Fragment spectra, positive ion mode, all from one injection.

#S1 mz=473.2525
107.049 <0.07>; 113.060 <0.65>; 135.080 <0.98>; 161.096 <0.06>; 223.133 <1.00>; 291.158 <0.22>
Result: Composition C27H37O7+; not identified further. Class: Benzene and substituted derivatives. (p = 0.98). Elutes at 4.9 min.
Assigned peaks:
m/z 107.049 C7H7O+
m/z 113.060 C6H9O2+
m/z 135.080 C9H11O+
m/z 161.096 C11H13O+
m/z 223.133 C13H19O3+
m/z 291.158 C17H23O4+

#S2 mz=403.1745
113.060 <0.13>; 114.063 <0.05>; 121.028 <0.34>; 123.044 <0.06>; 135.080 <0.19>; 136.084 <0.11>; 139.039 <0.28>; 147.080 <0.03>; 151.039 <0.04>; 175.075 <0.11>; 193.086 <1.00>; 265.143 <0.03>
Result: Likely formula C22H26O7 ([M+H]+, ion C22H27O7+). Class: Benzene and substituted derivatives. (p = 0.87). Elutes at 4.9 min.
Assigned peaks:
m/z 113.060 C6H9O2+
m/z 121.028 C7H5O2+
m/z 123.044 C7H7O2+
m/z 135.080 C9H11O+
m/z 139.039 C7H7O3+
m/z 151.039 C8H7O3+
m/z 175.075 C11H11O2+
m/z 193.086 C11H13O3+

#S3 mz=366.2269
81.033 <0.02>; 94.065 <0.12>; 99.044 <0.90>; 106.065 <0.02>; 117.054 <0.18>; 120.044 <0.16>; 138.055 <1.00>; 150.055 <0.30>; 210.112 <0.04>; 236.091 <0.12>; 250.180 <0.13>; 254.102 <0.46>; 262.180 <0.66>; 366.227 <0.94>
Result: Best ion formula, uncertain: C20H32NO5+. (p = 0.88). Elutes at 5.0 min.
Assigned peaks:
m/z 94.065 C6H8N+
m/z 99.044 C5H7O2+
m/z 117.054 C5H9O3+
m/z 120.044 C7H6NO+
m/z 138.055 C7H8NO2+
m/z 150.055 C8H8NO2+
m/z 236.091 C12H14NO4+
m/z 250.180 C15H24NO2+
m/z 254.102 C12H16NO5+
m/z 262.180 C16H24NO2+
m/z 366.227 C20H32NO5+ precursor

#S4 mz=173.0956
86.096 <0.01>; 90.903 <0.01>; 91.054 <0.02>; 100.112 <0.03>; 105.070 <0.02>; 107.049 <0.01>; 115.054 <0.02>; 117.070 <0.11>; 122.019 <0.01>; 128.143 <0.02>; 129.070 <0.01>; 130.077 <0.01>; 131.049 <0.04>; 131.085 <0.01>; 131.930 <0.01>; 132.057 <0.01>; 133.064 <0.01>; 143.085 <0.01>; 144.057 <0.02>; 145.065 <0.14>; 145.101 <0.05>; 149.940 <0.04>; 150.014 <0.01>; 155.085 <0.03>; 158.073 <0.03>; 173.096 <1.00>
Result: Composition C12H13O+; not identified further. (p = 0.99). Elutes at 5.1 min.
Assigned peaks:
m/z 91.054 C7H7+
m/z 105.070 C8H9+
m/z 115.054 C9H7+
m/z 117.070 C9H9+
m/z 129.070 C10H9+
m/z 131.049 C9H7O+
m/z 131.085 C10H11+
m/z 143.085 C11H11+
m/z 144.057 C10H8O+•
m/z 145.065 C10H9O+
m/z 145.101 C11H13+
m/z 155.085 C12H11+
m/z 158.073 C11H10O+•
m/z 173.096 C12H13O+ precursor

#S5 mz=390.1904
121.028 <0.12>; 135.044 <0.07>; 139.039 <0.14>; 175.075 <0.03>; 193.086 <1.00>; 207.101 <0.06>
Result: Composition C21H28NO6+; not identified further. (p = 0.99). Elutes at 5.1 min.
Assigned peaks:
m/z 121.028 C7H5O2+
m/z 135.044 C8H7O2+
m/z 139.039 C7H7O3+
m/z 193.086 C11H13O3+
m/z 207.101 C12H15O3+

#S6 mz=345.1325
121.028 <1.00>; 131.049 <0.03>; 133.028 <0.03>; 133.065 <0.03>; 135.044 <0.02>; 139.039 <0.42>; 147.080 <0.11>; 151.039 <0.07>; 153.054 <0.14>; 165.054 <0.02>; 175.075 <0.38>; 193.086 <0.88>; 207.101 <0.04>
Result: Likely formula C19H20O6 ([M+H]+, ion C19H21O6+). (p = 0.73). Elutes at 5.3 min.
Assigned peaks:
m/z 121.028 C7H5O2+
m/z 139.039 C7H7O3+
m/z 147.080 C10H11O+
m/z 151.039 C8H7O3+
m/z 153.054 C8H9O3+
m/z 175.075 C11H11O2+
m/z 193.086 C11H13O3+
m/z 207.101 C12H15O3+

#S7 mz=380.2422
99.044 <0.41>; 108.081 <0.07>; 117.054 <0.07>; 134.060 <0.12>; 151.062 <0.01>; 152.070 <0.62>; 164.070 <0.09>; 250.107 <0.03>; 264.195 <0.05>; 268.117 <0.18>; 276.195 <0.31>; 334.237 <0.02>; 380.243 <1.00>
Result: Likely formula C21H33NO5 ([M+H]+, ion C21H34NO5+). Class: Benzene and substituted derivatives. (p = 0.99). Elutes at 5.3 min.
Assigned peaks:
m/z 99.044 C5H7O2+
m/z 108.081 C7H10N+
m/z 117.054 C5H9O3+
m/z 134.060 C8H8NO+
m/z 152.070 C8H10NO2+
m/z 164.070 C9H10NO2+
m/z 250.107 C13H16NO4+
m/z 264.195 C16H26NO2+
m/z 268.117 C13H18NO5+
m/z 276.195 C17H26NO2+
m/z 380.243 C21H34NO5+ precursor

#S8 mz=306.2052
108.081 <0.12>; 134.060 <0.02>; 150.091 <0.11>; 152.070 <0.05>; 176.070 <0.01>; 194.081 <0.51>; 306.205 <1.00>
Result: Likely formula C18H27NO3 ([M+H]+, ion C18H28NO3+). Class: Benzene and substituted derivatives. (p = 0.98). Elutes at 5.4 min.
Assigned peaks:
m/z 108.081 C7H10N+
m/z 150.091 C9H12NO+
m/z 152.070 C8H10NO2+
m/z 194.081 C10H12NO3+
m/z 306.205 C18H28NO3+ precursor

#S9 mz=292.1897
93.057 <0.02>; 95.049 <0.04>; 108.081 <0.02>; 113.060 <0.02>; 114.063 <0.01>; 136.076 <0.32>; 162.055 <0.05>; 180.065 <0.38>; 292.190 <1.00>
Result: Likely formula C17H25NO3 ([M+H]+, ion C17H26NO3+). Class: Benzene and substituted derivatives. (p = 0.97). Elutes at 5.5 min.
Assigned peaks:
m/z 95.049 C6H7O+
m/z 108.081 C7H10N+
m/z 113.060 C6H9O2+
m/z 136.076 C8H10NO+
m/z 162.055 C9H8NO2+
m/z 180.065 C9H10NO3+
m/z 292.190 C17H26NO3+ precursor
Structure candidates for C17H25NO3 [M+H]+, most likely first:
octyl 4-acetamidobenzoate, CCCCCCCCOC(=O)c1ccc(NC(C)=O)cc1 (in silico) (14%)
CCCCCCCCOC(=O)c1ccc(N(C)C=O)cc1 (in silico) (5%)
something else (81%)

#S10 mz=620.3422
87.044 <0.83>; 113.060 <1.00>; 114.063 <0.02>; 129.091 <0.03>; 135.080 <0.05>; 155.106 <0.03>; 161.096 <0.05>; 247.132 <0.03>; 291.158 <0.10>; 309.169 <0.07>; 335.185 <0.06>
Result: Likely formula C33H46O10 ([M+NH4]+, ion C33H50NO10+). Class: Benzene and substituted derivatives. (p = 0.82). Elutes at 5.5 min.
Assigned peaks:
m/z 87.044 C4H7O2+
m/z 113.060 C6H9O2+
m/z 135.080 C9H11O+
m/z 161.096 C11H13O+
m/z 291.158 C17H23O4+
m/z 309.169 C17H25O5+
m/z 335.185 C19H27O5+

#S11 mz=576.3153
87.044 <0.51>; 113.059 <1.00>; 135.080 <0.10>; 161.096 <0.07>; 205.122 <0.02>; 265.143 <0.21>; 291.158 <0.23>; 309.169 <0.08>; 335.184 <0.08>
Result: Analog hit: a known compound | C=C(C)C(=O)OCCOCCOCCOc1ccc(C(C)(C)c2ccc(OCCOCCOCCOC(=O)C(=C)C)cc2)cc1 | [M+NH4]+ | delta -70.0419 | -C4H6O. Ion C31H46NO9+, neutral C31H42O9. Treat the relationship as a lead only. Elutes at 5.5 min.
Assigned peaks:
m/z 87.044 C4H7O2+
m/z 113.059 C6H9O2+
m/z 135.080 C9H11O+
m/z 161.096 C11H13O+
m/z 205.122 C13H17O2+
m/z 265.143 C15H21O4+
m/z 291.158 C17H23O4+
m/z 309.169 C17H25O5+
m/z 335.184 C19H27O5+

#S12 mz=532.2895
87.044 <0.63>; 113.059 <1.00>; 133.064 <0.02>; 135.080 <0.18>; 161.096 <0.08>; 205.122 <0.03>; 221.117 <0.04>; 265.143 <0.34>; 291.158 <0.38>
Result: Likely formula C29H38O8 ([M+NH4]+, ion C29H42NO8+). Class: Benzene and substituted derivatives. (p = 0.99). Elutes at 5.5 min.
Assigned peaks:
m/z 87.044 C4H7O2+
m/z 113.059 C6H9O2+
m/z 135.080 C9H11O+
m/z 161.096 C11H13O+
m/z 265.143 C15H21O4+
m/z 291.158 C17H23O4+
Structure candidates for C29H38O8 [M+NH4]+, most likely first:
C=C(C)C(=O)OCCOCCOc1ccc(C(C)(C)c2ccc(OCCOCCOC(C)=O)cc2)cc1 (in silico) (22%)
something else (78%)

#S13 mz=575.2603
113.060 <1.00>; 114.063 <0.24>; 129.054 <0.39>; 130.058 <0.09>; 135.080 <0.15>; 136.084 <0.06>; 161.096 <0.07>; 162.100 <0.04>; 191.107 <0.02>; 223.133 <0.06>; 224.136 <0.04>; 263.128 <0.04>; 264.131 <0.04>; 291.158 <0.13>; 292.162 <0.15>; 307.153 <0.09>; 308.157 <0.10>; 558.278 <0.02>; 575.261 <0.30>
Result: Likely formula C32H40O8 ([M+Na]+, ion C32H40NaO8+). Class: Benzene and substituted derivatives. Another ion of the same compound would help confirm this. (p = 0.90). Elutes at 5.6 min.
Assigned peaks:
m/z 113.060 C6H9O2+
m/z 129.054 C6H9O3+
m/z 135.080 C9H11O+
m/z 161.096 C11H13O+
m/z 223.133 C13H19O3+
m/z 291.158 C17H23O4+
m/z 307.153 C17H23O5+
m/z 575.261 C32H40NaO8+ precursor

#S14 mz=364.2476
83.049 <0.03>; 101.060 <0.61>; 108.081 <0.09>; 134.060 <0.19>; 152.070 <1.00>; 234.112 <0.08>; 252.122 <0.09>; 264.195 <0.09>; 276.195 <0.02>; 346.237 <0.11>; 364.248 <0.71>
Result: Likely formula C21H33NO4 ([M+H]+, ion C21H34NO4+). Class: Benzene and substituted derivatives. (p = 0.94). Elutes at 5.8 min.
Assigned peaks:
m/z 101.060 C5H9O2+
m/z 108.081 C7H10N+
m/z 134.060 C8H8NO+
m/z 152.070 C8H10NO2+
m/z 234.112 C13H16NO3+
m/z 252.122 C13H18NO4+
m/z 264.195 C16H26NO2+
m/z 346.237 C21H32NO3+
m/z 364.248 C21H34NO4+ precursor

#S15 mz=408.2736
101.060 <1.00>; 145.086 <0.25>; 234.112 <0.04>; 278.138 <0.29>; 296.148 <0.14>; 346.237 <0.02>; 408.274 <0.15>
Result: Composition C23H38NO5+; not identified further. (p = 0.99). Elutes at 5.8 min.
Assigned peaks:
m/z 101.060 C5H9O2+
m/z 145.086 C7H13O3+
m/z 278.138 C15H20NO4+
m/z 296.148 C15H22NO5+
m/z 408.274 C23H38NO5+ precursor

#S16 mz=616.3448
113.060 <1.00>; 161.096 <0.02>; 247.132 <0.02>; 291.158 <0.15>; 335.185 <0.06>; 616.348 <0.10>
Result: Likely formula C34H46O9 ([M+NH4]+, ion C34H50NO9+). Class: Benzene and substituted derivatives. (p = 0.96). Elutes at 5.9 min.
Assigned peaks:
m/z 113.060 C6H9O2+
m/z 291.158 C17H23O4+
m/z 335.185 C19H27O5+
m/z 616.348 C34H50NO9+ precursor
Structure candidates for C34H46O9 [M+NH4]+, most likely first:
C#CCOCCOCCOCCOc1ccc(C(C)(C)c2ccc(OCCOCCOCCOC(=O)C(=C)C)cc2)cc1 (in silico) (13%)
something else (87%)

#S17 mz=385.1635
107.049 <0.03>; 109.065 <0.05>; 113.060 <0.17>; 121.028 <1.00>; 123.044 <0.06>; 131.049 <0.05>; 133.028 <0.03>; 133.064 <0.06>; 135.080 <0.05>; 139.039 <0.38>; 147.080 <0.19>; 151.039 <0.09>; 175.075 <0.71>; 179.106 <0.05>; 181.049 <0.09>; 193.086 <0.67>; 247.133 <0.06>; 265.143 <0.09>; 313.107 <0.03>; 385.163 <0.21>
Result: Composition C22H25O6+; not identified further. (p = 0.95). Elutes at 6.3 min.
Assigned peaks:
m/z 109.065 C7H9O+
m/z 113.060 C6H9O2+
m/z 121.028 C7H5O2+
m/z 123.044 C7H7O2+
m/z 131.049 C9H7O+
m/z 133.064 C9H9O+
m/z 135.080 C9H11O+
m/z 139.039 C7H7O3+
m/z 147.080 C10H11O+
m/z 151.039 C8H7O3+
m/z 175.075 C11H11O2+
m/z 179.106 C11H15O2+
m/z 181.049 C9H9O4+
m/z 193.086 C11H13O3+
m/z 247.133 C15H19O3+
m/z 265.143 C15H21O4+
m/z 385.163 C22H25O6+ precursor

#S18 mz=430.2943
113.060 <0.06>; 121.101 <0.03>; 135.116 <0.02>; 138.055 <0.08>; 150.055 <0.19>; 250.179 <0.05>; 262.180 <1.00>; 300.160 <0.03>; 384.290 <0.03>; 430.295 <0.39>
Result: Composition C26H40NO4+; not identified further. (p = 1.00). Elutes at 6.5 min.
Assigned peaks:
m/z 113.060 C6H9O2+
m/z 138.055 C7H8NO2+
m/z 150.055 C8H8NO2+
m/z 250.179 C15H24NO2+
m/z 262.180 C16H24NO2+
m/z 430.295 C26H40NO4+ precursor

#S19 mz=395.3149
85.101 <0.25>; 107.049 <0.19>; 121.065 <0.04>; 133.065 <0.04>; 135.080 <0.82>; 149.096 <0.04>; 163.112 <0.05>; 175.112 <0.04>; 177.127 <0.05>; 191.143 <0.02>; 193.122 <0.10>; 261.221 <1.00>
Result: Composition C24H43O4+; not identified further. (p = 1.00). Elutes at 6.5 min.
Assigned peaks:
m/z 85.101 C6H13+
m/z 107.049 C7H7O+
m/z 121.065 C8H9O+
m/z 133.065 C9H9O+
m/z 135.080 C9H11O+
m/z 149.096 C10H13O+
m/z 163.112 C11H15O+
m/z 175.112 C12H15O+
m/z 177.127 C12H17O+
m/z 193.122 C12H17O2+
m/z 261.221 C18H29O+

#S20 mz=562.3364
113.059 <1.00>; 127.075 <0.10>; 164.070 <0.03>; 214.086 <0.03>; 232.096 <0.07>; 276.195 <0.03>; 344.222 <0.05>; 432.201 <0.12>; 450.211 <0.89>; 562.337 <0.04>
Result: Best ion formula, uncertain: C31H48NO8+. (p = 0.53). Elutes at 6.6 min.
Assigned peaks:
m/z 113.059 C6H9O2+
m/z 127.075 C7H11O2+
m/z 232.096 C13H14NO3+
m/z 344.222 C21H30NO3+
m/z 432.201 C23H30NO7+
m/z 450.211 C23H32NO8+
m/z 562.337 C31H48NO8+ precursor

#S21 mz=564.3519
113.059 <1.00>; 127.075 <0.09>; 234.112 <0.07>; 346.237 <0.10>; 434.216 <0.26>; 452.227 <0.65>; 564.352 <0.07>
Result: Composition C31H50NO8+; not identified further. Class: Benzene and substituted derivatives. (p = 0.96). Elutes at 6.7 min.
Assigned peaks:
m/z 113.059 C6H9O2+
m/z 127.075 C7H11O2+
m/z 234.112 C13H16NO3+
m/z 346.237 C21H32NO3+
m/z 434.216 C23H32NO7+
m/z 452.227 C23H34NO8+
m/z 564.352 C31H50NO8+ precursor

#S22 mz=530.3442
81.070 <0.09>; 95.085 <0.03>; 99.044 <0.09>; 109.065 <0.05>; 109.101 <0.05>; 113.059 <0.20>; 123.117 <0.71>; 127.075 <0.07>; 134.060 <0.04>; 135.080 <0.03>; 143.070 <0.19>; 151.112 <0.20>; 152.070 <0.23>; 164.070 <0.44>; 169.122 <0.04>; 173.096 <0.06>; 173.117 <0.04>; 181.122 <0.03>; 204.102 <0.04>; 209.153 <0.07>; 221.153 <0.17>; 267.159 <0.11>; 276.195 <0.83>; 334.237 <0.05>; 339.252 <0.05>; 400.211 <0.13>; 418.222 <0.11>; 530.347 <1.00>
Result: Composition C31H48NO6+; not identified further. (p = 0.94). Elutes at 6.8 min.
Assigned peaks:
m/z 81.070 C6H9+
m/z 95.085 C7H11+
m/z 99.044 C5H7O2+
m/z 109.065 C7H9O+
m/z 109.101 C8H13+
m/z 113.059 C6H9O2+
m/z 123.117 C9H15+
m/z 127.075 C7H11O2+
m/z 134.060 C8H8NO+
m/z 135.080 C9H11O+
m/z 143.070 C7H11O3+
m/z 151.112 C10H15O+
m/z 152.070 C8H10NO2+
m/z 164.070 C9H10NO2+
m/z 169.122 C10H17O2+
m/z 173.096 C12H13O+
m/z 173.117 C9H17O3+
m/z 204.102 C12H14NO2+
m/z 209.153 C13H21O2+
m/z 221.153 C14H21O2+
m/z 267.159 C15H23O4+
m/z 276.195 C17H26NO2+
m/z 334.237 C20H32NO3+
m/z 339.252 C20H35O4+
m/z 400.211 C23H30NO5+
m/z 418.222 C23H32NO6+
m/z 530.347 C31H48NO6+ precursor

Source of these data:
Organism or sample type: Homo sapiens
MS platform: Q Exactive
Material: tooth powder
Clinical group: no disease reported
Method: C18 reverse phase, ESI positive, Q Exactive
Extract: methanol-water (1:1)
Dataset: phase2 1000 teeth
Accession: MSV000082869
